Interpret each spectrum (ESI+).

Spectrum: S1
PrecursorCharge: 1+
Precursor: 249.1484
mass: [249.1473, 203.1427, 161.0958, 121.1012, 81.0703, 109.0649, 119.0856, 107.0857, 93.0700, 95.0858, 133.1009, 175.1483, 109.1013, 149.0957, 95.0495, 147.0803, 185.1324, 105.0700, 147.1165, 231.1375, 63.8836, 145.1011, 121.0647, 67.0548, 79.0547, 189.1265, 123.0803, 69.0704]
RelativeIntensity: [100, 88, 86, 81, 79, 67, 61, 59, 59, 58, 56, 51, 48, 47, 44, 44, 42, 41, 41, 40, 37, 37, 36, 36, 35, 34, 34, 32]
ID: Tentative: Eremofortin B (C15H20O3, [M+H]+), CC(C)=C1CC2(C)C(=CC1=O)C1OC1C(O)C2C, or a close isomer. Ambiguous: C=C(C)C1CC2(C)C(=CC1=O)C1OC1C(O)C2C fits too. Elutes at 4.1 min.
Fragment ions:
69.0704 C5H9+
81.0703 C6H9+
93.0700 C7H9+
95.0495 C6H7O+
95.0858 C7H11+
105.0700 C8H9+
107.0857 C8H11+
109.0649 C7H9O+
119.0856 C9H11+
121.0647 C8H9O+
123.0803 C8H11O+
147.0803 C10H11O+
149.0957 C10H13O+
161.0958 C11H13O+ (loss of C4H8O2)
175.1483 C13H19+ (loss of C2H2O3)
203.1427 C14H19O+ (loss of CH2O2)
249.1473 C15H21O3+ (precursor)

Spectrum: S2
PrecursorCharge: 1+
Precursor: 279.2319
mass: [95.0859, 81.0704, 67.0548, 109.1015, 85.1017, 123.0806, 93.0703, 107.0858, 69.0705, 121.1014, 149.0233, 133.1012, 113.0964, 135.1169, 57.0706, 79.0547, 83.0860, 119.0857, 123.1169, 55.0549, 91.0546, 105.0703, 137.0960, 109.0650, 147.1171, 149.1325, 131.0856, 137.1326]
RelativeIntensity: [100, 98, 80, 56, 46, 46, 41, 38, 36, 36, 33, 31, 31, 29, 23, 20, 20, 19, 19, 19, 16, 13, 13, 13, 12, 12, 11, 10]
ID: Lipid FA 18:2;O (C18H32O3, [M+H-H2O]+), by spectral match. Elutes at 4.4 min.
Fragment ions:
55.0549 C4H7+
57.0706 C4H9+
67.0548 C5H7+
69.0705 C5H9+
79.0547 C6H7+
81.0704 C6H9+
83.0860 C6H11+
85.1017 C6H13+
91.0546 C7H7+
93.0703 C7H9+
95.0859 C7H11+
105.0703 C8H9+
107.0858 C8H11+
109.1015 C8H13+
113.0964 C7H13O+
119.0857 C9H11+
123.0806 C8H11O+
131.0856 C10H11+
137.1326 C10H17+
149.1325 C11H17+

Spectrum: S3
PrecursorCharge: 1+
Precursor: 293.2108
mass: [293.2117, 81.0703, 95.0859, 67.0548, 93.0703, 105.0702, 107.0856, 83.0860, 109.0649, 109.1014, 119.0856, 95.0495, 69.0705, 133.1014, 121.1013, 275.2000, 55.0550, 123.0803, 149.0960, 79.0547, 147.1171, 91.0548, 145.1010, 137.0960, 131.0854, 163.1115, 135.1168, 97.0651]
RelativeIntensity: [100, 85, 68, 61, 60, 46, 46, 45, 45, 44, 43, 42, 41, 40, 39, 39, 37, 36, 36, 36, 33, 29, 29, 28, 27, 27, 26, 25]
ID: C18H30O4, seen as [M+H-H2O]+: FA 18:3;O2. Elutes at 3.5 min.
Fragment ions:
55.0550 C4H7+
67.0548 C5H7+
69.0705 C5H9+
79.0547 C6H7+
81.0703 C6H9+
83.0860 C6H11+
91.0548 C7H7+
93.0703 C7H9+
95.0495 C6H7O+
95.0859 C7H11+
97.0651 C6H9O+
105.0702 C8H9+
107.0856 C8H11+
109.0649 C7H9O+
109.1014 C8H13+
119.0856 C9H11+
123.0803 C8H11O+
131.0854 C10H11+
137.0960 C9H13O+
149.0960 C10H13O+
163.1115 C11H15O+
275.2000 C18H27O2+ (loss of H2O)
293.2117 C18H29O3+ (precursor)

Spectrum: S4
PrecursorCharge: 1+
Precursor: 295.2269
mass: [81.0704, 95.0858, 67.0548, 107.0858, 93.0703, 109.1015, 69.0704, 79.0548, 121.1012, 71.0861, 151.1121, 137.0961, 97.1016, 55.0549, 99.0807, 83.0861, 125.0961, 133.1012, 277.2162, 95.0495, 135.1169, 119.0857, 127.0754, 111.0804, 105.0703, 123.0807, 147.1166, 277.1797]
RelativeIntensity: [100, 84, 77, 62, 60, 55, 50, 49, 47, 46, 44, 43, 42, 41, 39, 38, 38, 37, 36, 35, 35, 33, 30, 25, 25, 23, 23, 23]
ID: Lipid FA 18:3;O (C18H30O3, [M+H]+), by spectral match. Elutes at 4.2 min.
Fragment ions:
55.0549 C4H7+
67.0548 C5H7+
69.0704 C5H9+
71.0861 C5H11+
79.0548 C6H7+
81.0704 C6H9+
83.0861 C6H11+
93.0703 C7H9+
95.0495 C6H7O+
95.0858 C7H11+
97.1016 C7H13+
99.0807 C6H11O+
105.0703 C8H9+
107.0858 C8H11+
109.1015 C8H13+
119.0857 C9H11+
123.0807 C8H11O+
125.0961 C8H13O+
137.0961 C9H13O+
151.1121 C10H15O+
277.2162 C18H29O2+ (loss of H2O)

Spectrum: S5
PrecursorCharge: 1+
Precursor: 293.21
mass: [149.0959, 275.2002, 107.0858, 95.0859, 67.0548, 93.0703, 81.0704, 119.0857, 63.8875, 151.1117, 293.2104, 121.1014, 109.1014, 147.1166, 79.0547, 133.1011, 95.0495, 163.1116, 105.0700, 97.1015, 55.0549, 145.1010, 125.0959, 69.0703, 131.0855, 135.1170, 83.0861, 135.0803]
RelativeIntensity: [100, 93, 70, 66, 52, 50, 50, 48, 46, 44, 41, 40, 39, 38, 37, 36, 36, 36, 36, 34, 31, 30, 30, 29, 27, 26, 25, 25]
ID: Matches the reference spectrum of FA 18:3;O2: C18H30O4, ion [M+H-H2O]+. Elutes at 4.2 min.
Fragment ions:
55.0549 C4H7+
67.0548 C5H7+
69.0703 C5H9+
79.0547 C6H7+
81.0704 C6H9+
83.0861 C6H11+
93.0703 C7H9+
95.0495 C6H7O+
95.0859 C7H11+
97.1015 C7H13+
105.0700 C8H9+
107.0858 C8H11+
109.1014 C8H13+
119.0857 C9H11+
125.0959 C8H13O+
131.0855 C10H11+
135.0803 C9H11O+
149.0959 C10H13O+
151.1117 C10H15O+
163.1116 C11H15O+
275.2002 C18H27O2+ (loss of H2O)
293.2104 C18H29O3+ (precursor)

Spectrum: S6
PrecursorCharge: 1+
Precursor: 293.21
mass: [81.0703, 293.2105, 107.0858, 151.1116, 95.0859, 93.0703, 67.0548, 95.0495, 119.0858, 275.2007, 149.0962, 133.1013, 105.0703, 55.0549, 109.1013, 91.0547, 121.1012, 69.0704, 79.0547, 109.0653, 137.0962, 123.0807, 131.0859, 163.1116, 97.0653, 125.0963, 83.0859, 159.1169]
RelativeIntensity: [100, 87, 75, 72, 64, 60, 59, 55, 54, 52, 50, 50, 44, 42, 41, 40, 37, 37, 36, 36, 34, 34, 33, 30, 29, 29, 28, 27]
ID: [M+H-H2O]+ of FA 18:3;O2, C18H30O4; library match, given at the level the spectrum supports. Elutes at 4.3 min.
Fragment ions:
55.0549 C4H7+
67.0548 C5H7+
69.0704 C5H9+
79.0547 C6H7+
81.0703 C6H9+
83.0859 C6H11+
91.0547 C7H7+
93.0703 C7H9+
95.0495 C6H7O+
95.0859 C7H11+
97.0653 C6H9O+
105.0703 C8H9+
107.0858 C8H11+
109.0653 C7H9O+
109.1013 C8H13+
119.0858 C9H11+
123.0807 C8H11O+
125.0963 C8H13O+
131.0859 C10H11+
137.0962 C9H13O+
149.0962 C10H13O+
151.1116 C10H15O+
163.1116 C11H15O+
275.2007 C18H27O2+ (loss of H2O)
293.2105 C18H29O3+ (precursor)

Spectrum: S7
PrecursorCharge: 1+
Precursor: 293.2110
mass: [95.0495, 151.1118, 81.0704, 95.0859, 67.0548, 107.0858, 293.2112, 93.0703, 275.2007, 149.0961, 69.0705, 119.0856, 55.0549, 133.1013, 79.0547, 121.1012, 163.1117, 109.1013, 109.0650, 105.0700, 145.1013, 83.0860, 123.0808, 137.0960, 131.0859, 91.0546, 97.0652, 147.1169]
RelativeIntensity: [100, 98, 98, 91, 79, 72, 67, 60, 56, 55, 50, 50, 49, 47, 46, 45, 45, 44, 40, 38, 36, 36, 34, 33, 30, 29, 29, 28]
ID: FA 18:3;O2, C18H30O4, [M+H-H2O]+ (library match). Only the carbons, unsaturation and extra oxygens of the chain are known. Elutes at 4.6 min.
Fragment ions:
55.0549 C4H7+
67.0548 C5H7+
69.0705 C5H9+
79.0547 C6H7+
81.0704 C6H9+
83.0860 C6H11+
91.0546 C7H7+
93.0703 C7H9+
95.0495 C6H7O+
95.0859 C7H11+
97.0652 C6H9O+
105.0700 C8H9+
107.0858 C8H11+
109.0650 C7H9O+
109.1013 C8H13+
119.0856 C9H11+
123.0808 C8H11O+
131.0859 C10H11+
137.0960 C9H13O+
149.0961 C10H13O+
151.1118 C10H15O+
163.1117 C11H15O+
275.2007 C18H27O2+ (loss of H2O)
293.2112 C18H29O3+ (precursor)

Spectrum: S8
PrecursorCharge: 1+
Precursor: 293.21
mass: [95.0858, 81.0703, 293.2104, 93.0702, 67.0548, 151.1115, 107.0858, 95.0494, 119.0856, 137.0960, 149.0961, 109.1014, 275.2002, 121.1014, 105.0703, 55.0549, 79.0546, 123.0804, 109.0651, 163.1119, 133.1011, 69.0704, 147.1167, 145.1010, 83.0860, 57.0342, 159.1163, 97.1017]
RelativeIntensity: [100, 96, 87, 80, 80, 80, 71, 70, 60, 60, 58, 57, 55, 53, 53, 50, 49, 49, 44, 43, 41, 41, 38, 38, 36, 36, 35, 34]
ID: C18H30O4, seen as [M+H-H2O]+: FA 18:3;O2. Elutes at 4.2 min.
Fragment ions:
55.0549 C4H7+
57.0342 C3H5O+
67.0548 C5H7+
69.0704 C5H9+
79.0546 C6H7+
81.0703 C6H9+
83.0860 C6H11+
93.0702 C7H9+
95.0494 C6H7O+
95.0858 C7H11+
97.1017 C7H13+
105.0703 C8H9+
107.0858 C8H11+
109.0651 C7H9O+
109.1014 C8H13+
119.0856 C9H11+
123.0804 C8H11O+
137.0960 C9H13O+
149.0961 C10H13O+
151.1115 C10H15O+
163.1119 C11H15O+
275.2002 C18H27O2+ (loss of H2O)
293.2104 C18H29O3+ (precursor)

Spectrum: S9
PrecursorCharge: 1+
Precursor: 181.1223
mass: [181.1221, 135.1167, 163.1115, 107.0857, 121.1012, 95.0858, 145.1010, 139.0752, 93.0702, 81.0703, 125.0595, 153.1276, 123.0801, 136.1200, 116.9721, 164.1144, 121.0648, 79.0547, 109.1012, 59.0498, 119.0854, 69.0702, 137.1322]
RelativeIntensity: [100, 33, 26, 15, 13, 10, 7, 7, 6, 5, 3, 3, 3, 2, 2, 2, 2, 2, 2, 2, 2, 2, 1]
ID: [M+H]+, C11H16O2, CC1(C)CCCC2(C)OC(=O)C=C12, Dihydroactinidiolide [level 2]. Elutes at 3.7 min.
Fragment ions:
59.0498 C3H7O+
69.0702 C5H9+
79.0547 C6H7+
81.0703 C6H9+
93.0702 C7H9+ (loss of C4H8O2)
95.0858 C7H11+ (loss of C4H6O2)
107.0857 C8H11+ (loss of C3H6O2)
109.1012 C8H13+ (loss of C3H4O2)
119.0854 C9H11+ (loss of C2H6O2)
121.0648 C8H9O+ (loss of C3H8O)
123.0801 C8H11O+ (loss of C3H6O)
125.0595 C7H9O2+ (loss of C4H8)
137.1322 C10H17+ (loss of CO2)
139.0752 C8H11O2+ (loss of C3H6)
153.1276 C10H17O+ (loss of CO)
163.1115 C11H15O+ (loss of H2O)
181.1221 C11H17O2+ (precursor)

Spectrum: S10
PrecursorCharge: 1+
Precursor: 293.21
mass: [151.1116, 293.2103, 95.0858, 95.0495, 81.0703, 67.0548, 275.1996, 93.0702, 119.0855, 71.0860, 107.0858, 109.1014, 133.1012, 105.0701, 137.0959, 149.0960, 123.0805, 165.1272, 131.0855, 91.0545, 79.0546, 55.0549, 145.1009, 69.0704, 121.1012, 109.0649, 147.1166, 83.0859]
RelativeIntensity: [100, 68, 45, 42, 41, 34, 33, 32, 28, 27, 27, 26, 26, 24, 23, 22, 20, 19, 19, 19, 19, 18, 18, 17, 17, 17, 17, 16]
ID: Not annotated. Elutes at 3.9 min.

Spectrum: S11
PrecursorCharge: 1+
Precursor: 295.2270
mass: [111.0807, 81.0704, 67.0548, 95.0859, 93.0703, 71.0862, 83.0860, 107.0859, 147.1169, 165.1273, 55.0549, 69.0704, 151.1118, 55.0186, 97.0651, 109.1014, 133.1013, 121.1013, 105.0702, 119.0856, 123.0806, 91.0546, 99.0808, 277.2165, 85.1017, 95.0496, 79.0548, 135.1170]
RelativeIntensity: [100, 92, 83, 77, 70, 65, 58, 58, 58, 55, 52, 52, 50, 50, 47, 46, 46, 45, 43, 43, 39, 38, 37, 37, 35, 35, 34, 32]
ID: C18H31O3+ fits the precursor and fragments; [M+H]+ of C18H30O3. Structure not assigned. Elutes at 3.5 min.
Fragment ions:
55.0186 C3H3O+
55.0549 C4H7+
67.0548 C5H7+
69.0704 C5H9+
71.0862 C5H11+
79.0548 C6H7+
81.0704 C6H9+
83.0860 C6H11+
85.1017 C6H13+
91.0546 C7H7+
93.0703 C7H9+
95.0496 C6H7O+
95.0859 C7H11+
97.0651 C6H9O+
99.0808 C6H11O+
105.0702 C8H9+
107.0859 C8H11+
109.1014 C8H13+
111.0807 C7H11O+
119.0856 C9H11+
123.0806 C8H11O+
151.1118 C10H15O+
165.1273 C11H17O+
277.2165 C18H29O2+ (loss of H2O)

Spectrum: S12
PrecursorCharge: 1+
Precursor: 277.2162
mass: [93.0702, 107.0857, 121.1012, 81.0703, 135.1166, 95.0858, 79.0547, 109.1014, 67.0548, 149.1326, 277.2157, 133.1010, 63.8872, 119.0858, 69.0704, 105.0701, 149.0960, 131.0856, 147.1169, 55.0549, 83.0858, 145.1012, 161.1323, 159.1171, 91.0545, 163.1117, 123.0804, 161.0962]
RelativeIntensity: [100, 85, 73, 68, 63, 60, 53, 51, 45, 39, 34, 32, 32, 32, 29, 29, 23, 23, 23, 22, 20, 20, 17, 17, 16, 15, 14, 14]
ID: [M+H-H2O]+ of FA 18:3;O, C18H30O3; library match, given at the level the spectrum supports. The places of the oxygens and of any double bond are not determined. Elutes at 4.1 min.
Fragment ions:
55.0549 C4H7+
67.0548 C5H7+
69.0704 C5H9+
79.0547 C6H7+
81.0703 C6H9+
83.0858 C6H11+
91.0545 C7H7+
93.0702 C7H9+
95.0858 C7H11+
105.0701 C8H9+
107.0857 C8H11+
109.1014 C8H13+
119.0858 C9H11+
123.0804 C8H11O+
131.0856 C10H11+
149.0960 C10H13O+
149.1326 C11H17+
161.1323 C12H17+
163.1117 C11H15O+
277.2157 C18H29O2+ (precursor)

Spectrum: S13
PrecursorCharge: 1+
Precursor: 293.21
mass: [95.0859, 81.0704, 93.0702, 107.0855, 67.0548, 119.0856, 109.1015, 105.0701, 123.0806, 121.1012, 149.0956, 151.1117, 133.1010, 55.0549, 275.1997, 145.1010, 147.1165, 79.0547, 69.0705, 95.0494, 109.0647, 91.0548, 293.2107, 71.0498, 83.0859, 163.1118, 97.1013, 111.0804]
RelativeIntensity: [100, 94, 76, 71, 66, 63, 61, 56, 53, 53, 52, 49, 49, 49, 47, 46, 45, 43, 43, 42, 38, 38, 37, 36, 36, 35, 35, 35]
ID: C18H30O4, seen as [M+H-H2O]+: FA 18:3;O2. Elutes at 3.8 min.
Fragment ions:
55.0549 C4H7+
67.0548 C5H7+
69.0705 C5H9+
71.0498 C4H7O+
79.0547 C6H7+
81.0704 C6H9+
83.0859 C6H11+
91.0548 C7H7+
93.0702 C7H9+
95.0494 C6H7O+
95.0859 C7H11+
97.1013 C7H13+
105.0701 C8H9+
107.0855 C8H11+
109.0647 C7H9O+
109.1015 C8H13+
111.0804 C7H11O+
119.0856 C9H11+
123.0806 C8H11O+
149.0956 C10H13O+
151.1117 C10H15O+
163.1118 C11H15O+
275.1997 C18H27O2+ (loss of H2O)
293.2107 C18H29O3+ (precursor)

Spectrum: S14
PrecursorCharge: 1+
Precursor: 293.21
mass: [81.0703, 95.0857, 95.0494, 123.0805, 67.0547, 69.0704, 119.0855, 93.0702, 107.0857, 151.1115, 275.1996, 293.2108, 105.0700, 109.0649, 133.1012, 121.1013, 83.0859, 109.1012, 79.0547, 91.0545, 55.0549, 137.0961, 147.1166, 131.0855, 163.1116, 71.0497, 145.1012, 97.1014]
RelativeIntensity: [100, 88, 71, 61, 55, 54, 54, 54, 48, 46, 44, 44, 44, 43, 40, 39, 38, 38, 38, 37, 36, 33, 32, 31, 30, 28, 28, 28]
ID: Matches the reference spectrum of FA 18:3;O2: C18H30O4, ion [M+H-H2O]+. Elutes at 3.6 min.
Fragment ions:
55.0549 C4H7+
67.0547 C5H7+
69.0704 C5H9+
71.0497 C4H7O+
79.0547 C6H7+
81.0703 C6H9+
83.0859 C6H11+
91.0545 C7H7+
93.0702 C7H9+
95.0494 C6H7O+
95.0857 C7H11+
97.1014 C7H13+
105.0700 C8H9+
107.0857 C8H11+
109.0649 C7H9O+
109.1012 C8H13+
119.0855 C9H11+
123.0805 C8H11O+
131.0855 C10H11+
137.0961 C9H13O+
151.1115 C10H15O+
163.1116 C11H15O+
275.1996 C18H27O2+ (loss of H2O)
293.2108 C18H29O3+ (precursor)

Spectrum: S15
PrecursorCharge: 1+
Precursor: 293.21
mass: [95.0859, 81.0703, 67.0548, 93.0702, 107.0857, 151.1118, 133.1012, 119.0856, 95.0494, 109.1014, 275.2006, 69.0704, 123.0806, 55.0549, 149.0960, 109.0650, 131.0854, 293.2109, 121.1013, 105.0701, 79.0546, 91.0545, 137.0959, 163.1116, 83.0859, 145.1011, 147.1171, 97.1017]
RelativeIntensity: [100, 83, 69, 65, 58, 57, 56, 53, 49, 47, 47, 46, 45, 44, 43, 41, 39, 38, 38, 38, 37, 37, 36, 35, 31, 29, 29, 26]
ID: [M+H-H2O]+ of FA 18:3;O2, C18H30O4; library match, given at the level the spectrum supports. Elutes at 3.7 min.
Fragment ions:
55.0549 C4H7+
67.0548 C5H7+
69.0704 C5H9+
79.0546 C6H7+
81.0703 C6H9+
83.0859 C6H11+
91.0545 C7H7+
93.0702 C7H9+
95.0494 C6H7O+
95.0859 C7H11+
97.1017 C7H13+
105.0701 C8H9+
107.0857 C8H11+
109.0650 C7H9O+
109.1014 C8H13+
119.0856 C9H11+
123.0806 C8H11O+
131.0854 C10H11+
137.0959 C9H13O+
149.0960 C10H13O+
151.1118 C10H15O+
163.1116 C11H15O+
275.2006 C18H27O2+ (loss of H2O)
293.2109 C18H29O3+ (precursor)

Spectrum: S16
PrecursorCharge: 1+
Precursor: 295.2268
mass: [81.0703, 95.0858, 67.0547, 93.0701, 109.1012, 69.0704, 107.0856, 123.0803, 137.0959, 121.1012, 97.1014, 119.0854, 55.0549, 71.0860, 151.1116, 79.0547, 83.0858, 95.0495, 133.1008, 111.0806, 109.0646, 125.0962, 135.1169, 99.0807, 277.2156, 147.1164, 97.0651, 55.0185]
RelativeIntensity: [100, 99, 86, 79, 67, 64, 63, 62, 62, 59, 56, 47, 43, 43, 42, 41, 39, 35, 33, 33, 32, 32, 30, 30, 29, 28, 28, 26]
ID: Lipid FA 18:3;O (C18H30O3, [M+H]+), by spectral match. Elutes at 3.7 min.
Fragment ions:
55.0549 C4H7+
67.0547 C5H7+
69.0704 C5H9+
71.0860 C5H11+
79.0547 C6H7+
81.0703 C6H9+
83.0858 C6H11+
93.0701 C7H9+
95.0495 C6H7O+
95.0858 C7H11+
97.0651 C6H9O+
97.1014 C7H13+
99.0807 C6H11O+
107.0856 C8H11+
109.1012 C8H13+
119.0854 C9H11+
123.0803 C8H11O+
125.0962 C8H13O+
137.0959 C9H13O+
151.1116 C10H15O+
277.2156 C18H29O2+ (loss of H2O)

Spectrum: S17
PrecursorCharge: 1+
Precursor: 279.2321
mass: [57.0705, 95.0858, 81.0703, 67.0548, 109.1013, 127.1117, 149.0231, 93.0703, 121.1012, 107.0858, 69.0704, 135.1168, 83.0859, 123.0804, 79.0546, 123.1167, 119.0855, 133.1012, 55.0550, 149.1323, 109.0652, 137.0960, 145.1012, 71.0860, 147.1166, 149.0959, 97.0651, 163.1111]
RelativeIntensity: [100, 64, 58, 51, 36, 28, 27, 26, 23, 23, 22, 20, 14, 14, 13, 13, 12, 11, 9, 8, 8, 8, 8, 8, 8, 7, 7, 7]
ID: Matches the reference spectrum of FA 18:2;O: C18H32O3, ion [M+H-H2O]+. The places of the oxygens and of any double bond are not determined. Elutes at 4.5 min.
Fragment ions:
55.0550 C4H7+
57.0705 C4H9+
67.0548 C5H7+
69.0704 C5H9+
71.0860 C5H11+
79.0546 C6H7+
81.0703 C6H9+
83.0859 C6H11+
93.0703 C7H9+
95.0858 C7H11+
97.0651 C6H9O+
107.0858 C8H11+
109.1013 C8H13+
119.0855 C9H11+
123.0804 C8H11O+
149.0959 C10H13O+
149.1323 C11H17+

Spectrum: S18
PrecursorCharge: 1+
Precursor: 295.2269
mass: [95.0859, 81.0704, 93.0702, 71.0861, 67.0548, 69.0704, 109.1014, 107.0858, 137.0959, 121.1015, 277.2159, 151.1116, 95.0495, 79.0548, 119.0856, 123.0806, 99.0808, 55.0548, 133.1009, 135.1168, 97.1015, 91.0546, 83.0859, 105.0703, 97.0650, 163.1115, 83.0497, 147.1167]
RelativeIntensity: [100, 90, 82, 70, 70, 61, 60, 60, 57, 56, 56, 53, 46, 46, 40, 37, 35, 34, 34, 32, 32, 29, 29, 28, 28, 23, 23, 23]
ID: [M+H]+ of FA 18:3;O, C18H30O3; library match, given at the level the spectrum supports. The places of the oxygens and of any double bond are not determined. Elutes at 3.9 min.
Fragment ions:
55.0548 C4H7+
67.0548 C5H7+
69.0704 C5H9+
71.0861 C5H11+
79.0548 C6H7+
81.0704 C6H9+
83.0497 C5H7O+
83.0859 C6H11+
91.0546 C7H7+
93.0702 C7H9+
95.0495 C6H7O+
95.0859 C7H11+
97.0650 C6H9O+
97.1015 C7H13+
99.0808 C6H11O+
105.0703 C8H9+
107.0858 C8H11+
109.1014 C8H13+
119.0856 C9H11+
123.0806 C8H11O+
137.0959 C9H13O+
151.1116 C10H15O+
163.1115 C11H15O+
277.2159 C18H29O2+ (loss of H2O)

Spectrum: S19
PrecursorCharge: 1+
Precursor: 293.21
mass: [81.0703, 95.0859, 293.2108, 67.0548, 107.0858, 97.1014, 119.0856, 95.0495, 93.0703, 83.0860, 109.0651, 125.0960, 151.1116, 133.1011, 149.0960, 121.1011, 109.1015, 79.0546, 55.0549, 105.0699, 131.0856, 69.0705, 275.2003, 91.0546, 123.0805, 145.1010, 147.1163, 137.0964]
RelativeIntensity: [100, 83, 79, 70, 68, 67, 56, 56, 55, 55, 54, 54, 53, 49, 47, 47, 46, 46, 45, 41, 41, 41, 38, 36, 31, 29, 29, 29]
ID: [M+H-H2O]+ of FA 18:3;O2, C18H30O4; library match, given at the level the spectrum supports. Elutes at 3.7 min.
Fragment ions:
55.0549 C4H7+
67.0548 C5H7+
69.0705 C5H9+
79.0546 C6H7+
81.0703 C6H9+
83.0860 C6H11+
91.0546 C7H7+
93.0703 C7H9+
95.0495 C6H7O+
95.0859 C7H11+
97.1014 C7H13+
105.0699 C8H9+
107.0858 C8H11+
109.0651 C7H9O+
109.1015 C8H13+
119.0856 C9H11+
123.0805 C8H11O+
125.0960 C8H13O+
131.0856 C10H11+
137.0964 C9H13O+
149.0960 C10H13O+
151.1116 C10H15O+
275.2003 C18H27O2+ (loss of H2O)
293.2108 C18H29O3+ (precursor)

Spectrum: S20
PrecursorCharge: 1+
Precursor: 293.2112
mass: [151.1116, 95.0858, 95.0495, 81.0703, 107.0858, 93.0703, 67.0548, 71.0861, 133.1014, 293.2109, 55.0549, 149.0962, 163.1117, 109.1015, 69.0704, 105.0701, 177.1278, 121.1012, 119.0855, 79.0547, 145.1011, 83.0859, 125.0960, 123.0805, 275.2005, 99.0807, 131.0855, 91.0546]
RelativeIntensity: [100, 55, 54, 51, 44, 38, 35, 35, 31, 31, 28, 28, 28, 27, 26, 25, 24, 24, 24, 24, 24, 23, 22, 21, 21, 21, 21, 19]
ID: The ion is best explained as C18H29O3+. Elutes at 4.5 min.
Fragment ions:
55.0549 C4H7+
67.0548 C5H7+
69.0704 C5H9+
71.0861 C5H11+
79.0547 C6H7+
81.0703 C6H9+
83.0859 C6H11+
91.0546 C7H7+
93.0703 C7H9+
95.0495 C6H7O+
95.0858 C7H11+
99.0807 C6H11O+
105.0701 C8H9+
107.0858 C8H11+
109.1015 C8H13+
119.0855 C9H11+
123.0805 C8H11O+
125.0960 C8H13O+
131.0855 C10H11+
149.0962 C10H13O+
151.1116 C10H15O+
163.1117 C11H15O+
177.1278 C12H17O+
275.2005 C18H27O2+ (loss of H2O)
293.2109 C18H29O3+ (precursor)

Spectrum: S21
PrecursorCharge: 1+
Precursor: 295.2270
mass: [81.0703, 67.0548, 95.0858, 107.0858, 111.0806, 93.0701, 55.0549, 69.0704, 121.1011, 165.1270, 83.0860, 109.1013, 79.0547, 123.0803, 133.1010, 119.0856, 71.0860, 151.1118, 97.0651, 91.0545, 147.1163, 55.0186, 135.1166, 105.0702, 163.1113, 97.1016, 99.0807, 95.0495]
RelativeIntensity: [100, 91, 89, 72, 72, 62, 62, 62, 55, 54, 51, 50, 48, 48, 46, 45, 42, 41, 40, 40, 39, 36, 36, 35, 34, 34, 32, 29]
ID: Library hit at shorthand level: FA 18:3;O | C18H30O3 | [M+H]+. Elutes at 4.0 min.
Fragment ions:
55.0549 C4H7+
67.0548 C5H7+
69.0704 C5H9+
71.0860 C5H11+
79.0547 C6H7+
81.0703 C6H9+
83.0860 C6H11+
91.0545 C7H7+
93.0701 C7H9+
95.0495 C6H7O+
95.0858 C7H11+
97.0651 C6H9O+
97.1016 C7H13+
99.0807 C6H11O+
105.0702 C8H9+
107.0858 C8H11+
109.1013 C8H13+
119.0856 C9H11+
123.0803 C8H11O+
151.1118 C10H15O+
163.1113 C11H15O+
165.1270 C11H17O+

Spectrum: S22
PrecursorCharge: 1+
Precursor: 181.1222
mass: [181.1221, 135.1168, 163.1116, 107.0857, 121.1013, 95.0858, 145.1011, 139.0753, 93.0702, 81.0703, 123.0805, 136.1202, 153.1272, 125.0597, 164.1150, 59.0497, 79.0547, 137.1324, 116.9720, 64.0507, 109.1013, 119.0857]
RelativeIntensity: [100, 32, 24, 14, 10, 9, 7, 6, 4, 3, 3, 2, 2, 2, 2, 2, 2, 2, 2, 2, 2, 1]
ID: Level 2: Dihydroactinidiolide | C11H16O2 | [M+H]+ | CC1(C)CCCC2(C)OC(=O)C=C12. Elutes at 3.7 min.
Fragment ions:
59.0497 C3H7O+
79.0547 C6H7+
81.0703 C6H9+
93.0702 C7H9+ (loss of C4H8O2)
95.0858 C7H11+ (loss of C4H6O2)
107.0857 C8H11+ (loss of C3H6O2)
109.1013 C8H13+ (loss of C3H4O2)
119.0857 C9H11+ (loss of C2H6O2)
123.0805 C8H11O+ (loss of C3H6O)
125.0597 C7H9O2+ (loss of C4H8)
137.1324 C10H17+ (loss of CO2)
139.0753 C8H11O2+ (loss of C3H6)
153.1272 C10H17O+ (loss of CO)
163.1116 C11H15O+ (loss of H2O)
181.1221 C11H17O2+ (precursor)

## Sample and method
Species: Euphorbiaceae
Mass spectrometer: Q-Exactive Plus
Preparation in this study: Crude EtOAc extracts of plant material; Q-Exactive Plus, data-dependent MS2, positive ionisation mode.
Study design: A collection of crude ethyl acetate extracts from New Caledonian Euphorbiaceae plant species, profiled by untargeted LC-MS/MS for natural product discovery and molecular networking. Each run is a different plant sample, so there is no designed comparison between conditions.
Method: Q-Exactive Plus, ddMS2, positive mode
Setting: New Caledonia
Material: plant crude extract
Extract: ethyl acetate
Project: New Caledonian Euphorbiaceae part1
Keywords: euphorbiaceae, new-caledonia
MassIVE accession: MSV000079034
